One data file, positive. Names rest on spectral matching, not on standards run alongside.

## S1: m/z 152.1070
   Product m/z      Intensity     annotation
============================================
       77.0389              7 C6H5+ phenyl
       81.0340              4
       91.0548             45 C7H7+ benzyl/tropylium
       92.0577              3
       93.0705             23 C7H9+ (C2H5NO lost)
       95.0501              6 C6H7O+ from *c1ccc(O)cc1
      103.0544            100 C8H7+ (CH7NO lost)
      104.0579              7
      105.0461             16
      106.0647              6
      121.0650             83 C8H9O+ (CH5N lost)
      122.0673              9
      150.0898              4
Call: Level 2: N-Methyltyramine | C9H13NO | [M+H]+ | CNCCc1ccc(O)cc1. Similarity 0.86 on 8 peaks. Elutes at 0.4 min.

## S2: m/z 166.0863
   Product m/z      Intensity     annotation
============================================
       79.0552              6 C6H7+ from *c1ccccc1
       91.0544              7 C7H7+ benzyl/tropylium
       93.0700              8 C7H9+ from *Cc1ccccc1
      103.0546             85 C8H7+ (CH5NO2 lost)
      104.0578              7
      105.0436              4
      120.0809            100 C8H10N+ phenylalanine immonium
      121.0835             12
Call: Putatively Phenylalanine (C9H11NO2, [M+H]+): NC(Cc1ccccc1)C(=O)O. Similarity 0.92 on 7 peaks. Elutes at 0.6 min.

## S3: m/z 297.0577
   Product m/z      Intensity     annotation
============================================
       74.0077              5
       78.9679             60       CH3S2+
       84.0451             68      C4H6NO+
       85.0299              3
       85.0492              4
       92.0166              3
       98.0602              3
      102.0553              5     C4H8NO2+
      120.0112             47    C3H6NO2S+
      122.0090             14
      129.0689              3
      130.0495             32     C5H8NO3+
      131.0531              4
      140.0175              4
      150.9878            100    C4H7O2S2+
      151.9912              4
      152.9841              5
      153.0672              5
      155.0588              6
      168.0145             17  C4H10NO2S2+
      176.0379              6   C6H10NO3S+
      186.0220             19    C7H8NO3S+
      199.0700              4
      203.0486              3
      232.0274              8 C8H10NO5S+ (CH7NS lost)
      234.0262              6 C8H12NO3S2+ (CH5NO2 lost)
      249.0511              5
      280.0298              4 C9H14NO5S2+ (NH3 lost)
Call: Ion C9H17N2O5S2+, likely [M+H]+ of C9H16N2O5S2; structure open. Estimated probability 0.99. Elutes at 0.7 min.
Possible structures for C9H16N2O5S2 [M+H]+ (probability): 0.22 CSSCC(NC(=O)CCC(N)C(=O)O)C(=O)O (in silico) | 0.78 not listed

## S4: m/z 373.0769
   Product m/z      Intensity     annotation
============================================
      117.0329              4
      135.0441             16      C8H7O2+
      145.0285             13      C9H5O2+
      163.0391            100      C9H7O3+
      164.0426              7
Call: Ion C15H17O11+, likely [M+H]+ of C15H16O11; structure open. Estimated probability 0.99. Elutes at 0.8 min.
Possible structures for C15H16O11 [M+H]+ (probability): 0.48 2-O-caffeoylglucaric acid, O=C(C=Cc1ccc(O)c(O)c1)OC(C(=O)O)C(O)C(O)C(O)C(=O)O | 0.08 2-caffeoylaltraric acid, O=C(O)C(O)C(O)C(O)C(O)(C(=O)O)C(=O)C=Cc1ccc(O)c(O)c1 | 0.04 O=C(C=Cc1ccc(O)c(O)c1)OC(=O)C(O)C(O)C(O)C(O)C(=O)O | 0.40 not listed

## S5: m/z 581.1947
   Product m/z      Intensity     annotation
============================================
      130.0495              9     C5H8NO3+
      145.0314            100     C6H9O2S+
      146.0342              8
      147.0287              3
      162.0584             41   C6H12NO2S+
      163.0608              3
      228.0689              8  C10H14NO3S+
      274.0738              8
      291.1010             92
      292.1040             13
      293.0984              4
Call: Composition C22H37N4O10S2+; not identified further. Class: Carboxylic acids and derivatives. Estimated probability 0.95. Elutes at 0.8 min.

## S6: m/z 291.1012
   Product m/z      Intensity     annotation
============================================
       73.0117             17
       84.0452             50      C4H6NO+
      130.0497             17 C5H8NO3+ from *C(=O)CCC(N)C(=O)O
      145.0316            100 C6H9O2S+ from *C(CSCC=C)C(=O)O
      146.0343              6
      147.0277              4
Call: C11H18N2O5S, seen as [M+H]+. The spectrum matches Glutamyl-S-allylcysteine, C=CCSCC(NC(=O)CCC(N)C(=O)O)C(=O)O (MSI level 2). Elutes at 0.8 min.

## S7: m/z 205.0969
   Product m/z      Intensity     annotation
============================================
       91.0551              5        C7H7+
      115.0540             16 C9H7+ (C2H6N2O2 lost)
      117.0583             13
      118.0653             94 C8H8N+ from *c1c[nH]c2ccccc12
      119.0686              6
      130.0650             18 C9H8N+ indolylmethyl (quinolinium)
      132.0810             33 C9H10N+ from *Cc1c[nH]c2ccccc12
      142.0642             24 C10H8N+ (CH5NO2 lost)
      143.0723             48     C10H9N+•
      144.0797             43
      145.0825              4
      146.0597            100 C9H8NO+ (C2H5NO lost)
      147.0633              9
      159.0913             16 C10H11N2+ tryptophan immonium
      170.0603             17 C11H8NO+ (H2O + NH3 lost)
      171.0628              3
      188.0705             16 C11H10NO2+ (NH3 lost)
Call: [M+H]+ of Tryptophan (C11H12N2O2); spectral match. NC(Cc1c[nH]c2ccccc12)C(=O)O. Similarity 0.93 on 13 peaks. Elutes at 1.0 min.

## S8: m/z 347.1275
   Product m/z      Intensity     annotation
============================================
       73.0126              4
      112.0755             50     C6H10NO+
      113.0781              4
      130.0498              4
      140.0706            100    C7H10NO2+
      141.0736              8
      145.0312             33     C6H9O2S+
      186.0766              9    C8H12NO4+
Call: Ion C14H23N2O6S+, likely [M+H]+ of C14H22N2O6S; structure open. Class: Carboxylic acids and derivatives. Estimated probability 0.97. Elutes at 1.3 min.
Possible structures for C14H22N2O6S [M+H]+ (probability): 0.23 C=CCSCC(NC(=O)CCC(NC(=O)CC)C(=O)O)C(=O)O (in silico) | 0.77 not listed

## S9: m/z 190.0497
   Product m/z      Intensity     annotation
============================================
       89.0401              5
      116.0499             27 C8H6N+ (C2H2O3 lost)
      117.0497              4
      121.9650              4
      144.0430             47
      160.0483              6
      162.0551            100 C9H8NO2+ (CO lost)
      163.0573              7
Call: Composition C10H8NO3+; not identified further. Another ion of the same compound would help confirm this. Estimated probability 0.91. Elutes at 1.4 min.

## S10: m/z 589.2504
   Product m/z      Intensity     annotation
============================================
      120.0810             42      C8H10N+
      130.0503              9     C5H8NO3+
      131.0488              3
      166.0862             94    C9H12NO2+
      167.0885             11
      186.0928              6
      232.0966             15   C13H14NO3+
      233.0970              4
      278.1006             15
      295.1291            100  C14H19N2O5+
      296.1304             12
Call: Composition C28H37N4O10+; not identified further. Class: Carboxylic acids and derivatives. Estimated probability 1.00. Elutes at 1.6 min.

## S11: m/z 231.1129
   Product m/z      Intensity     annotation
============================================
      118.0652              5       C8H8N+
      130.0650             38 C9H8N+ indolylmethyl (quinolinium)
      143.0723             49     C10H9N+•
      144.0792             12
      146.0592             15 C9H8NO+ (C4H7NO lost)
      154.0642             14
      156.0837             14
      157.0871             14
      158.0963            100 C11H12N+ (C2H3NO2 lost)
      159.0981             15
      168.0818             36 C12H10N+ (CH5NO2 lost)
      169.0852              7
      188.0714              6 C11H10NO2+ (C2H5N lost)
      214.0848              4
Call: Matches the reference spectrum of Tetrahydroharman-3-carboxylic acid. Formula C13H14N2O2, ion [M+H]+, structure CC1NC(C(=O)O)Cc2c1[nH]c1ccccc21. No standard was run, so an isomer is possible. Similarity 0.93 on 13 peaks. Elutes at 2.0 min.

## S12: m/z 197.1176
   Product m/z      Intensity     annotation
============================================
       79.0564              5
       91.0554             33
       93.0694              9        C7H9+
       95.0490              9       C6H7O+
      105.0700             77 C8H9+ (C3H8O3 lost)
      106.0712              5
      107.0851             33 C8H11+ (C3H6O3 lost)
      109.0640             13 C7H9O+ (C4H8O2 lost)
      109.1042              9
      115.0551             15 C9H7+ (C2H10O3 lost)
      117.0664              6
      118.0759              6
      119.0552              6
      119.0856             21 C9H11+ (C2H6O3 lost)
      121.0656              9 C8H9O+ (C3H8O2 lost)
      123.0397              6
      131.0461              6
      131.0860             12 C10H11+ (CH6O3 lost)
      133.1007            100 C10H13+ (CH2O2 + H2O lost)
      134.1049              8
      135.1173             13 C10H15+ (CH2O3 lost)
      138.0656             18
      146.0731             10
      151.1156              7
      161.0966             28 C11H13O+ (2 H2O lost)
      179.1056             35
      180.1103              5
      197.1160             14 C11H17O3+ (precursor)
Call: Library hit: Loliolide; C11H16O3; [M+H]+; CC1(C)CC(O)CC2(C)OC(=O)C=C12. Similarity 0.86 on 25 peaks. Elutes at 3.7 min.

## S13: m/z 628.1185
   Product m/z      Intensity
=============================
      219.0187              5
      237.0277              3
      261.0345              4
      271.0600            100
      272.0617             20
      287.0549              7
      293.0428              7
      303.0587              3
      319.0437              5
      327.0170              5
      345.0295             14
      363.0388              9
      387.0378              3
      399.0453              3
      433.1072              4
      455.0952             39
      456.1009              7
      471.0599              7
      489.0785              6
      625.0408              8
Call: Unknown. Elutes at 3.8 min.

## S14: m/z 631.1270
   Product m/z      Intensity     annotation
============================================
      163.0407             16
      237.0214              6   C5H10NaO9+
      271.0596            100    C15H11O5+
      272.0641             13
      289.0251              4
      293.0425              8  C15H10NaO5+
      303.0497              5    C15H11O7+
      304.1379              6
      315.0490              5    C16H11O7+
      331.1027              5    C14H19O9+
      335.0284              7
      345.0309             16
      346.0286              6
      363.0398              9    C9H15O15+
      387.0314              4 C16H12NaO10+
      433.1198              5
      455.0933             67 C21H20NaO10+
      456.0991             15
      466.1699              8
      471.0577              5   C22H15O12+
      628.2064             10
Call: Ion C27H28NaO16+, likely [M+Na]+ of C27H28O16; structure open. Estimated probability 0.93. Elutes at 3.8 min.

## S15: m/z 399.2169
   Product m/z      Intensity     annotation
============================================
       85.0642              4
      107.0479              5
      107.0875              6
      119.0481              6
      119.0842              6
      121.1010             13       C9H13+
      131.0861              4
      133.0993              4
      135.1164              7      C10H15+
      137.1321              3
      145.0996              5
      147.1165             36      C11H15+
      159.1191              4
      161.1331              8      C12H17+
      163.0387            100      C9H7O3+
      163.1148              4
      164.0424              5
      175.0387              4     C10H7O3+
      177.1253              4
      177.1605              3
      201.1638              6      C15H21+
      219.1767              4
Call: Ion C24H31O5+, likely [M+H]+ of C24H30O5; structure open. Estimated probability 0.94. Elutes at 6.0 min.
Possible structures for C24H30O5 [M+H]+ (probability): 0.05 Gumosin, CC1(O)C=CC2C(C)(C)C(O)CCC2(C)C1COc1ccc2ccc(=O)oc2c1 | 0.04 C=C(C)C(CCC(C)=CCCC(C)=CCOc1ccc2ccc(=O)oc2c1)OO | 0.04 CC(=CCCC(C)=CCOc1ccc2ccc(=O)oc2c1)CC=CC(C)(C)OO | 0.87 not listed

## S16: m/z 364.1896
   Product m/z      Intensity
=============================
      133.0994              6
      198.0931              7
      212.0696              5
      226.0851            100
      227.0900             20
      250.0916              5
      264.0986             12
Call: No annotation. Elutes at 6.4 min.

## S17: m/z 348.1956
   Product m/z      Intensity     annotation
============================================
      133.0996              5
      182.0961             14     C13H12N+
      210.0922            100    C14H12NO+
      211.0957             14
      222.0907              8    C15H12NO+
      248.1092             10
      250.1283              6
      274.1208              8
      276.1352              7
Call: Composition C23H26NO2+; not identified further. Estimated probability 0.97. Elutes at 7.3 min.
Possible structures for C23H25NO2 [M+H]+ (probability): 0.09 C=C(C)C(O)CCC1(C)C=Cc2c(c(C)cc3c2[nH]c2ccccc23)O1 | 0.05 C=C(C)C(O)CCC1(C)C=Cc2c(ccc3c2[nH]c2ccc(C)cc23)O1 | 0.04 Cc1cc2c3ccccc3n3c2c2c1OC1(C)CC2C(CC1O)C3(C)C | 0.82 not listed

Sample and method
Source given for the study: food metagenome
Acquired on: maXis
Method: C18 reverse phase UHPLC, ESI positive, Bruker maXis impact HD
Material: spice_mix_indian
Setting: solid material, frozen
Extract: ethanol-water (19:1)
Food category: food_source_plant
Project: GFOP - Food - Beverage - Data set 1
